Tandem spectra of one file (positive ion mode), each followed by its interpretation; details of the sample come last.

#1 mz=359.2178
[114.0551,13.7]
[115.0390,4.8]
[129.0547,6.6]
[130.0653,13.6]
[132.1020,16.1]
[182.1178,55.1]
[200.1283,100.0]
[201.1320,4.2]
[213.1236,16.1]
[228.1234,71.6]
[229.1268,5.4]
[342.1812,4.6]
C17H31N2O6+; most likely C17H30N2O6 as [M+H]+. No structure assigned. Class: Carboxylic acids and derivatives. It comes off at 4.0 min.
Annotated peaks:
- 228.1234 C11H18NO4+
- 213.1236 C10H17N2O3+
- 200.1283 C10H18NO3+
- 182.1178 C10H16NO2+
- 132.1020 C6H14NO2+
- 130.0653 C9H8N+
- 129.0547 C6H9O3+
- 115.0390 C5H7O3+
- 114.0551 C5H8NO2+

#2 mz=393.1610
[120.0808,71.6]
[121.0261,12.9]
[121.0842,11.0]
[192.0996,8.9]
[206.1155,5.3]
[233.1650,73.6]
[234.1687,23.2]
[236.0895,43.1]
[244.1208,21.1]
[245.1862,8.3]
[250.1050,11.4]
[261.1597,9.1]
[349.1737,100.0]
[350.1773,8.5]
No annotation. It comes off at 4.0 min.

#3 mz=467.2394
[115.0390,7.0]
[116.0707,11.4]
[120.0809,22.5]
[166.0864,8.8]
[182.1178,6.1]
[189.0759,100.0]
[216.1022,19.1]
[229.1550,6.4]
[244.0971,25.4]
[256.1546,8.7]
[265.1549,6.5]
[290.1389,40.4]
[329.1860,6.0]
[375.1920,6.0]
C23H35N2O8+; most likely C23H34N2O8 as [M+H]+. No structure assigned. It comes off at 4.0 min.
Annotated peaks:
- 375.1920 C20H27N2O5+ loss of C3H8O3
- 329.1860 C19H25N2O3+
- 290.1389 C16H20NO4+
- 265.1549 C14H21N2O3+
- 256.1546 C13H22NO4+
- 244.0971 C14H14NO3+
- 229.1550 C11H21N2O3+
- 216.1022 C13H14NO2+
- 189.0759 C8H13O5+
- 182.1178 C10H16NO2+
- 166.0864 C9H12NO2+
- 116.0707 C5H10NO2+
- 115.0390 C5H7O3+

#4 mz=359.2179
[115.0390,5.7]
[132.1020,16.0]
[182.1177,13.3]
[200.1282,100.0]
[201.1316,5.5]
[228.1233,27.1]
C17H31N2O6+; most likely C17H30N2O6 as [M+H]+. No structure assigned. Class: Carboxylic acids and derivatives. It comes off at 4.1 min.
Annotated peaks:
- 228.1233 C11H18NO4+
- 200.1282 C10H18NO3+
- 182.1177 C10H16NO2+
- 132.1020 C6H14NO2+
- 115.0390 C5H7O3+

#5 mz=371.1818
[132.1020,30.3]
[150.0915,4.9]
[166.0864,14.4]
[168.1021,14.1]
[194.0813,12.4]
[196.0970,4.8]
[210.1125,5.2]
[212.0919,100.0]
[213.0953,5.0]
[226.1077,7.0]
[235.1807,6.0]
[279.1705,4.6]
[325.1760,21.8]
C17H27N2O7+; most likely C17H26N2O7 as [M+H]+. No structure assigned. Class: Carboxylic acids and derivatives. It comes off at 4.2 min.
Annotated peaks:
- 325.1760 C16H25N2O5+ loss of CH2O2
- 279.1705 C15H23N2O3+ loss of C2H4O4
- 235.1807 C14H23N2O+
- 226.1077 C11H16NO4+
- 212.0919 C10H14NO4+
- 210.1125 C11H16NO3+
- 196.0970 C10H14NO3+
- 194.0813 C10H12NO3+
- 168.1021 C9H14NO2+
- 166.0864 C9H12NO2+
- 150.0915 C9H12NO+
- 132.1020 C6H14NO2+

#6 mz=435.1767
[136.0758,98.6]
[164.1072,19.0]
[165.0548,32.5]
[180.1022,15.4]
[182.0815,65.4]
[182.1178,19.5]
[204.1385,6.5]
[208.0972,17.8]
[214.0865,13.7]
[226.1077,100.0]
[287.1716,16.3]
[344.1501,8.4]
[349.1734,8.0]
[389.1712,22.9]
C21H27N2O8+; most likely C21H26N2O8 as [M+H]+. No structure assigned. Class: Carboxylic acids and derivatives. It comes off at 4.2 min.
Annotated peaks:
- 389.1712 C20H25N2O6+ loss of CH2O2
- 344.1501 C19H22NO5+ loss of C2H5NO3
- 226.1077 C11H16NO4+
- 214.0865 C13H12NO2+
- 208.0972 C11H14NO3+
- 204.1385 C13H18NO+
- 182.1178 C10H16NO2+
- 182.0815 C9H12NO3+
- 180.1022 C10H14NO2+
- 165.0548 C9H9O3+
- 164.1072 C10H14NO+
- 136.0758 C8H10NO+

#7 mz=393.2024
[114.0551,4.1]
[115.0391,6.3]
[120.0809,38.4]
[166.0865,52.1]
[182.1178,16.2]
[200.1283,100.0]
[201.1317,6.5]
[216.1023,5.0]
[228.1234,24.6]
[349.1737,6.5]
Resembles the [M+H]+ spectrum of Glu-Val-Phe (CC(C)C(NC(=O)C(N)CCC(=O)O)C(=O)NC(Cc1ccccc1)C(=O)O, m/z 394.1973); the precursor differs by +CH -N. So [M+H]+ of C20H28N2O6. The scaffold is a hypothesis. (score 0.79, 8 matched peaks). It comes off at 4.2 min.
Annotated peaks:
- 228.1234 C11H18NO4+
- 200.1283 C10H18NO3+
- 182.1178 C10H16NO2+
- 166.0865 C9H12NO2+

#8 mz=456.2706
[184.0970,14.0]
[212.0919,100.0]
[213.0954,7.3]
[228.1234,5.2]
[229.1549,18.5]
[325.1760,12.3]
C22H38N3O7+; most likely C22H37N3O7 as [M+H]+. No structure assigned. It comes off at 4.2 min.
Annotated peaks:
- 325.1760 C16H25N2O5+
- 229.1549 C11H21N2O3+
- 228.1234 C11H18NO4+
- 212.0919 C10H14NO4+
- 184.0970 C9H14NO3+

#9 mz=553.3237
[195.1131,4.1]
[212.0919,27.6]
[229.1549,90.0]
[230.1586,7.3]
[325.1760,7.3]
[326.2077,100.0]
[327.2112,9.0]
C27H45N4O8+; most likely C27H44N4O8 as [M+H]+. No structure assigned. Class: Polypeptides. It comes off at 4.2 min.
Annotated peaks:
- 326.2077 C16H28N3O4+
- 325.1760 C16H25N2O5+
- 229.1549 C11H21N2O3+
- 212.0919 C10H14NO4+
- 195.1131 C10H15N2O2+

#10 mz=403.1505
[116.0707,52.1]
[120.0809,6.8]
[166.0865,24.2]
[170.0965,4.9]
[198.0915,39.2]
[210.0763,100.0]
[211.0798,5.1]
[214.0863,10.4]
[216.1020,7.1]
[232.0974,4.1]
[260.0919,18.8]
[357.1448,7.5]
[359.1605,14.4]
C20H23N2O7+; most likely C20H22N2O7 as [M+H]+. No structure assigned. Class: Carboxylic acids and derivatives. It comes off at 4.3 min.
Annotated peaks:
- 359.1605 C19H23N2O5+ loss of CO2
- 357.1448 C19H21N2O5+ loss of CH2O2
- 260.0919 C14H14NO4+
- 232.0974 C13H14NO3+
- 216.1020 C13H14NO2+
- 214.0863 C13H12NO2+
- 210.0763 C10H12NO4+
- 198.0915 C13H12NO+
- 170.0965 C12H12N+
- 166.0865 C9H12NO2+
- 116.0707 C5H10NO2+

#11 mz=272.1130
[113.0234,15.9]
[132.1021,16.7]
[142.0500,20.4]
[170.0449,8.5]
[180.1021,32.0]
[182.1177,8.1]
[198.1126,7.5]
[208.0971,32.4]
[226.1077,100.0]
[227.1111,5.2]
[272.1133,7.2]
C12H18NO6+; most likely C12H17NO6 as [M+H]+. No structure assigned. Class: Carboxylic acids and derivatives. It comes off at 4.3 min.
Annotated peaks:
- 272.1133 C12H18NO6+ (precursor)
- 226.1077 C11H16NO4+ loss of CH2O2
- 208.0971 C11H14NO3+ loss of CH2O2 + H2O
- 198.1126 C10H16NO3+ loss of C2H2O3
- 182.1177 C10H16NO2+ loss of C2H2O4
- 180.1021 C10H14NO2+ loss of C2H4O4
- 170.0449 C7H8NO4+
- 142.0500 C6H8NO3+
- 132.1021 C6H14NO2+
- 113.0234 C5H5O3+

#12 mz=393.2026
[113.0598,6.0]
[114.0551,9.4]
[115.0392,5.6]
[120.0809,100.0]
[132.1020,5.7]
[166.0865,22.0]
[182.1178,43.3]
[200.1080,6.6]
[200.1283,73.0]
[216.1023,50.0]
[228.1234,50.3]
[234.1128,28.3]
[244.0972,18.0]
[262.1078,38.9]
C20H29N2O6+; most likely C20H28N2O6 as [M+H]+. No structure assigned. Class: Carboxylic acids and derivatives. It comes off at 4.3 min.
Annotated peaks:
- 262.1078 C14H16NO4+
- 244.0972 C14H14NO3+
- 234.1128 C13H16NO3+
- 228.1234 C11H18NO4+
- 216.1023 C13H14NO2+
- 200.1283 C10H18NO3+
- 200.1080 C13H14NO+
- 182.1178 C10H16NO2+
- 166.0865 C9H12NO2+
- 132.1020 C6H14NO2+
- 115.0392 C5H7O3+
- 114.0551 C5H8NO2+
- 113.0598 C6H9O2+

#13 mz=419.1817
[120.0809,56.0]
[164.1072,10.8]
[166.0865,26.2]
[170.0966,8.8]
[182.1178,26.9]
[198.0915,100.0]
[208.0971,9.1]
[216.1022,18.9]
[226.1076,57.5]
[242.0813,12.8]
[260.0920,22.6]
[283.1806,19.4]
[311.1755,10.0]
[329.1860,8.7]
C21H27N2O7+; most likely C21H26N2O7 as [M+H]+. No structure assigned. It comes off at 4.3 min.
Annotated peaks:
- 329.1860 C19H25N2O3+ loss of C2H2O4
- 311.1755 C19H23N2O2+
- 283.1806 C18H23N2O+
- 260.0920 C14H14NO4+
- 242.0813 C14H12NO3+
- 226.1076 C11H16NO4+
- 216.1022 C13H14NO2+
- 208.0971 C11H14NO3+
- 198.0915 C13H12NO+
- 182.1178 C10H16NO2+
- 170.0966 C12H12N+
- 166.0865 C9H12NO2+
- 164.1072 C10H14NO+

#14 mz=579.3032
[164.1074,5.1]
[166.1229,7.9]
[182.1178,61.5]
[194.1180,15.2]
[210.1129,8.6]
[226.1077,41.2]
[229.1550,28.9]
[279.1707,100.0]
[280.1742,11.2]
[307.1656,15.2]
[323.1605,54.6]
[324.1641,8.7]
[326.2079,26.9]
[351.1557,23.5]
C28H43N4O9+; most likely C28H42N4O9 as [M+H]+. No structure assigned. It comes off at 4.3 min.
Annotated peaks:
- 351.1557 C17H23N2O6+
- 326.2079 C16H28N3O4+
- 323.1605 C16H23N2O5+
- 307.1656 C16H23N2O4+
- 279.1707 C15H23N2O3+
- 229.1550 C11H21N2O3+
- 226.1077 C11H16NO4+
- 210.1129 C11H16NO3+
- 194.1180 C11H16NO2+
- 182.1178 C10H16NO2+
- 166.1229 C10H16NO+
- 164.1074 C10H14NO+

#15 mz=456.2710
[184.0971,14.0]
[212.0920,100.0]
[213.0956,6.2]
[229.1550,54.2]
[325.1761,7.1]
C22H38N3O7+; most likely C22H37N3O7 as [M+H]+. No structure assigned. It comes off at 4.3 min.
Annotated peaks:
- 325.1761 C16H25N2O5+
- 229.1550 C11H21N2O3+
- 212.0920 C10H14NO4+
- 184.0971 C9H14NO3+

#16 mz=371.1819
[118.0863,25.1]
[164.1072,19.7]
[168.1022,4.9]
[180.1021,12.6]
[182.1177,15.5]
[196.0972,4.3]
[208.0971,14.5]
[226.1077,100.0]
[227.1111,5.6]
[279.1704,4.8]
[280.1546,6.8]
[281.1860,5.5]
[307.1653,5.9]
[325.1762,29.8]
C17H27N2O7+; most likely C17H26N2O7 as [M+H]+. No structure assigned. Class: Carboxylic acids and derivatives. It comes off at 4.3 min.
Annotated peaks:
- 325.1762 C16H25N2O5+ loss of CH2O2
- 307.1653 C16H23N2O4+ loss of CH2O2 + H2O
- 281.1860 C15H25N2O3+ loss of C2H2O4
- 280.1546 C15H22NO4+ loss of C2H5NO3
- 279.1704 C15H23N2O3+ loss of C2H4O4
- 226.1077 C11H16NO4+
- 208.0971 C11H14NO3+
- 196.0972 C10H14NO3+
- 182.1177 C10H16NO2+
- 180.1021 C10H14NO2+
- 168.1022 C9H14NO2+
- 164.1072 C10H14NO+
- 118.0863 C5H12NO2+

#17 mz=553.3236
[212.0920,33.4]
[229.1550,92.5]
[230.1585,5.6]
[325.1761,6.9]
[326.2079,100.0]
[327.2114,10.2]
C27H45N4O8+; most likely C27H44N4O8 as [M+H]+. No structure assigned. It comes off at 4.3 min.
Annotated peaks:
- 326.2079 C16H28N3O4+
- 325.1761 C16H25N2O5+
- 229.1550 C11H21N2O3+
- 212.0920 C10H14NO4+

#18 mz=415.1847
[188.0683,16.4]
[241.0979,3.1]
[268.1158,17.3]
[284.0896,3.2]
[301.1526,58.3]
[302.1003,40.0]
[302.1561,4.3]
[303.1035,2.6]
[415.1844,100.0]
C20H28N2NaO6+; most likely C20H28N2O6 as [M+Na]+. No structure assigned. Class: Carboxylic acids and derivatives. It comes off at 4.4 min.
Annotated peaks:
- 415.1844 C20H28N2NaO6+ (precursor)
- 302.1003 C14H17NNaO5+
- 301.1526 C15H22N2NaO3+
- 284.0896 C14H15NNaO4+
- 268.1158 C11H19NNaO5+
- 241.0979 C14H13N2O2+
- 188.0683 C9H11NNaO2+
Candidates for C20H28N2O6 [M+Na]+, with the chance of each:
- CC(C)CC(NC(=O)C(Cc1ccccc1)NC(=O)CCCC(=O)O)C(=O)O (in silico): 0.09
- CC(C)CC(NC(=O)CCCC(=O)O)C(=O)NC(Cc1ccccc1)C(=O)O (in silico): 0.05
- other: 0.86

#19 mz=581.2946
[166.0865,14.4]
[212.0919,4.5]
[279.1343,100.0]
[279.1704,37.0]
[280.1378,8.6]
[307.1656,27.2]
Unassigned. It comes off at 4.4 min.

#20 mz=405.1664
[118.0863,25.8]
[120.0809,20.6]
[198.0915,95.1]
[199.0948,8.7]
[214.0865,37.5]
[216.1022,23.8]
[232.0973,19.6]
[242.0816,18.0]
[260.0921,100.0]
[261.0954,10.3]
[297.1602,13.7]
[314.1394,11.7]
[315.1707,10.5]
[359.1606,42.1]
C20H25N2O7+; most likely C20H24N2O7 as [M+H]+. No structure assigned. It comes off at 4.5 min.
Annotated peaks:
- 359.1606 C19H23N2O5+ loss of CH2O2
- 315.1707 C18H23N2O3+ loss of C2H2O4
- 314.1394 C18H20NO4+ loss of C2H5NO3
- 297.1602 C18H21N2O2+
- 260.0921 C14H14NO4+
- 242.0816 C14H12NO3+
- 232.0973 C13H14NO3+
- 216.1022 C13H14NO2+
- 214.0865 C13H12NO2+
- 198.0915 C13H12NO+
- 118.0863 C5H12NO2+

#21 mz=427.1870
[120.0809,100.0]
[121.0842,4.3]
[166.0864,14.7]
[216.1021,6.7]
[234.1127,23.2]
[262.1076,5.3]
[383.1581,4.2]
C23H27N2O6+; most likely C23H26N2O6 as [M+H]+. No structure assigned. Class: Carboxylic acids and derivatives. It comes off at 4.6 min.
Annotated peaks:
- 262.1076 C14H16NO4+
- 234.1127 C13H16NO3+
- 216.1021 C13H14NO2+
- 166.0864 C9H12NO2+

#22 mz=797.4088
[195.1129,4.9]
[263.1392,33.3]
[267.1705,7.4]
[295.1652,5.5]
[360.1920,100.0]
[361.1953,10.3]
Unassigned. It comes off at 4.7 min.

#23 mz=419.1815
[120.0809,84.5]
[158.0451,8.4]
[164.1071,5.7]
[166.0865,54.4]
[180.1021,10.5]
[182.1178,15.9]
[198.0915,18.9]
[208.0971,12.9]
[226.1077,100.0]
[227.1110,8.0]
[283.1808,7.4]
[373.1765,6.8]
C21H27N2O7+; most likely C21H26N2O7 as [M+H]+. No structure assigned. Class: Carboxylic acids and derivatives. It comes off at 4.8 min.
Annotated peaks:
- 373.1765 C20H25N2O5+ loss of CH2O2
- 283.1808 C18H23N2O+
- 226.1077 C11H16NO4+
- 208.0971 C11H14NO3+
- 198.0915 C13H12NO+
- 182.1178 C10H16NO2+
- 180.1021 C10H14NO2+
- 166.0865 C9H12NO2+
- 164.1071 C10H14NO+
- 158.0451 C6H8NO4+

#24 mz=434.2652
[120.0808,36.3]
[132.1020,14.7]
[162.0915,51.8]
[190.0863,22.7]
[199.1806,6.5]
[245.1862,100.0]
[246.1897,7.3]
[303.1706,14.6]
C23H36N3O5+; most likely C23H35N3O5 as [M+H]+. No structure assigned. Class: Polypeptides. It comes off at 5.0 min.
Annotated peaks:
- 303.1706 C17H23N2O3+
- 245.1862 C12H25N2O3+
- 199.1806 C11H23N2O+
- 190.0863 C11H12NO2+
- 162.0915 C10H12NO+
- 132.1020 C6H14NO2+

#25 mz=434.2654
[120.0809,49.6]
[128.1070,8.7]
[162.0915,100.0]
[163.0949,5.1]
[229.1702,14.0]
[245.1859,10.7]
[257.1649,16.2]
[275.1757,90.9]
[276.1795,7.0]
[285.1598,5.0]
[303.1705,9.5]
C23H36N3O5+; most likely C23H35N3O5 as [M+H]+. No structure assigned. It comes off at 5.1 min.
Annotated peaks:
- 303.1705 C17H23N2O3+
- 285.1598 C17H21N2O2+
- 275.1757 C16H23N2O2+
- 257.1649 C16H21N2O+
- 245.1859 C12H25N2O3+
- 229.1702 C15H21N2+
- 162.0915 C10H12NO+
- 128.1070 C7H14NO+

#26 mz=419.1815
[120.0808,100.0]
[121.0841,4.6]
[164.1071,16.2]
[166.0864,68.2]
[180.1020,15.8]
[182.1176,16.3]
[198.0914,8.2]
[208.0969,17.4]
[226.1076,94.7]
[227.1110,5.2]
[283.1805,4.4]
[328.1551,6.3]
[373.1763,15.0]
C21H27N2O7+; most likely C21H26N2O7 as [M+H]+. No structure assigned. Class: Carboxylic acids and derivatives. It comes off at 5.2 min.
Annotated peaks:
- 373.1763 C20H25N2O5+ loss of CH2O2
- 328.1551 C19H22NO4+ loss of C2H5NO3
- 283.1805 C18H23N2O+
- 226.1076 C11H16NO4+
- 208.0969 C11H14NO3+
- 198.0914 C13H12NO+
- 182.1176 C10H16NO2+
- 180.1020 C10H14NO2+
- 166.0864 C9H12NO2+
- 164.1071 C10H14NO+

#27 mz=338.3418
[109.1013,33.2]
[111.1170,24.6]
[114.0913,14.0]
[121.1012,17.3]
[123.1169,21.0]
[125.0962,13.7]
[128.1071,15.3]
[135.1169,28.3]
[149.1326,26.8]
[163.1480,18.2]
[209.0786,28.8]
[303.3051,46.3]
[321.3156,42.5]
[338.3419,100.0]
[M+H]+ of C22H43NO. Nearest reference: FA 22:1 amide; the fit is partial. Belongs to fatty acid amide. It comes off at 8.2 min.
Annotated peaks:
- 338.3419 C22H44NO+ (precursor)
- 321.3156 C22H41O+ loss of NH3
- 303.3051 C22H39+ loss of H2O + NH3
- 163.1480 C12H19+
- 149.1326 C11H17+
- 135.1169 C10H15+
- 128.1071 C7H14NO+
- 125.0962 C8H13O+
- 123.1169 C9H15+
- 121.1012 C9H13+
- 114.0913 C6H12NO+
- 111.1170 C8H15+
- 109.1013 C8H13+

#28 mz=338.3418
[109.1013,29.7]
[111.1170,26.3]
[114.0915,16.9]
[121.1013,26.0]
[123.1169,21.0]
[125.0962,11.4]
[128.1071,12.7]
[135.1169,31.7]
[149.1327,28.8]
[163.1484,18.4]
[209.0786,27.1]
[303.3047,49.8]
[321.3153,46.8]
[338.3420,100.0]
C22H43NO, [M+H]+: FA 22:1 amide or an isomer (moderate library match). Double-bond position and branching are not determined. It comes off at 8.3 min.
Annotated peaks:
- 338.3420 C22H44NO+ (precursor)
- 321.3153 C22H41O+ loss of NH3
- 303.3047 C22H39+ loss of H2O + NH3
- 163.1484 C12H19+
- 149.1327 C11H17+
- 135.1169 C10H15+
- 128.1071 C7H14NO+
- 123.1169 C9H15+
- 121.1013 C9H13+
- 114.0915 C6H12NO+
- 111.1170 C8H15+
- 109.1013 C8H13+

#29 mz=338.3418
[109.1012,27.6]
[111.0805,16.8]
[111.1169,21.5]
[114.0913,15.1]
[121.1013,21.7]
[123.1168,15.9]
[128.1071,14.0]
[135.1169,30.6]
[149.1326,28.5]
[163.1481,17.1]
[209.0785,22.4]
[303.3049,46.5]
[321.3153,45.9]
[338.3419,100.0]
Tentative: FA 22:1 amide (C22H43NO, [M+H]+). It comes off at 8.4 min.
Annotated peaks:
- 338.3419 C22H44NO+ (precursor)
- 321.3153 C22H41O+ loss of NH3
- 303.3049 C22H39+ loss of H2O + NH3
- 163.1481 C12H19+
- 149.1326 C11H17+
- 135.1169 C10H15+
- 128.1071 C7H14NO+
- 123.1168 C9H15+
- 121.1013 C9H13+
- 114.0913 C6H12NO+
- 111.1169 C8H15+
- 109.1012 C8H13+

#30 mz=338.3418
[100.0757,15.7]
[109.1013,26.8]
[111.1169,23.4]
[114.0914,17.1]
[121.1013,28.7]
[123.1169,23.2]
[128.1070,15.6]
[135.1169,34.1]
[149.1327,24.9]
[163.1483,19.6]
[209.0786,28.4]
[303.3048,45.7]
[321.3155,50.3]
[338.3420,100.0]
C22H43NO, [M+H]+: FA 22:1 amide or an isomer (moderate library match). It comes off at 8.5 min.
Annotated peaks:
- 338.3420 C22H44NO+ (precursor)
- 321.3155 C22H41O+ loss of NH3
- 303.3048 C22H39+ loss of H2O + NH3
- 163.1483 C12H19+
- 149.1327 C11H17+
- 135.1169 C10H15+
- 128.1070 C7H14NO+
- 123.1169 C9H15+
- 121.1013 C9H13+
- 114.0914 C6H12NO+
- 111.1169 C8H15+
- 109.1013 C8H13+

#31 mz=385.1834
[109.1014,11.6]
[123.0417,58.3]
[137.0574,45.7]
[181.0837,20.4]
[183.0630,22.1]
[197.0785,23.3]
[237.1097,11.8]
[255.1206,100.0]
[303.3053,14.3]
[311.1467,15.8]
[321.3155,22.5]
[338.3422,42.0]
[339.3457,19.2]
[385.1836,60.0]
C17H30NaO8+; most likely C17H30O8 as [M+Na]+. No structure assigned. It comes off at 8.5 min.
Annotated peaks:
- 385.1836 C17H30NaO8+ (precursor)
- 311.1467 C14H24NaO6+ loss of C3H6O2
- 255.1206 C11H20NaO5+
- 237.1097 C11H18NaO4+
- 197.0785 C8H14NaO4+
- 183.0630 C7H12NaO4+
- 181.0837 C8H14NaO3+
- 137.0574 C6H10NaO2+
- 123.0417 C5H8NaO2+
- 109.1014 C8H13+

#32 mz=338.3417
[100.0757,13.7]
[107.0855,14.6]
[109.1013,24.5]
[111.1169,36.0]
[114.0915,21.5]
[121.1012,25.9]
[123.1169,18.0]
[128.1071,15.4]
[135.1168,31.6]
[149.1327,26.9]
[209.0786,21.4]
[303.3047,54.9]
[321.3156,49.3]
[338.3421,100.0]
C22H43NO, [M+H]+: FA 22:1 amide or an isomer (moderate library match). It comes off at 8.6 min.
Annotated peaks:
- 338.3421 C22H44NO+ (precursor)
- 321.3156 C22H41O+ loss of NH3
- 303.3047 C22H39+ loss of H2O + NH3
- 149.1327 C11H17+
- 135.1168 C10H15+
- 128.1071 C7H14NO+
- 123.1169 C9H15+
- 121.1012 C9H13+
- 114.0915 C6H12NO+
- 111.1169 C8H15+
- 109.1013 C8H13+

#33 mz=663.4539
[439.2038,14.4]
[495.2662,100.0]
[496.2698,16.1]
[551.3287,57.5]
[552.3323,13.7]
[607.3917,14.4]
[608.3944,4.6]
[M+H]+, C42H63O4P, CC(C)(C)c1ccc(OP(=O)(Oc2ccc(C(C)(C)C)cc2C(C)(C)C)Oc2ccc(C(C)(C)C)cc2C(C)(C)C)c(C(C)(C)C)c1, Tris(2,4-di-tert-butylphenyl)phosphate [level 2]. Class: Organic phosphoric acids and derivatives. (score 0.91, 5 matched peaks). It comes off at 8.7 min.
Annotated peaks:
- 607.3917 C38H56O4P+ loss of C4H8
- 551.3287 C34H48O4P+
- 495.2662 C30H40O4P+
- 439.2038 C26H32O4P+

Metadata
Species: Paenibacillus sp. OV031
Mass spectrometer: Q Exactive
Preparation in this study: Culture supernatant dried, extracted with methanol:water 1:1; reverse phase C18 LC-MS/MS on Q Exactive, positive electrospray ionization.
Method: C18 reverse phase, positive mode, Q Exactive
Extract: methanol-water (1:1)
Strain: Paenibacillus sp. OV031
Medium: R2A
Material: culture supernatant
Data set: Populus trees 153 microbial isolates
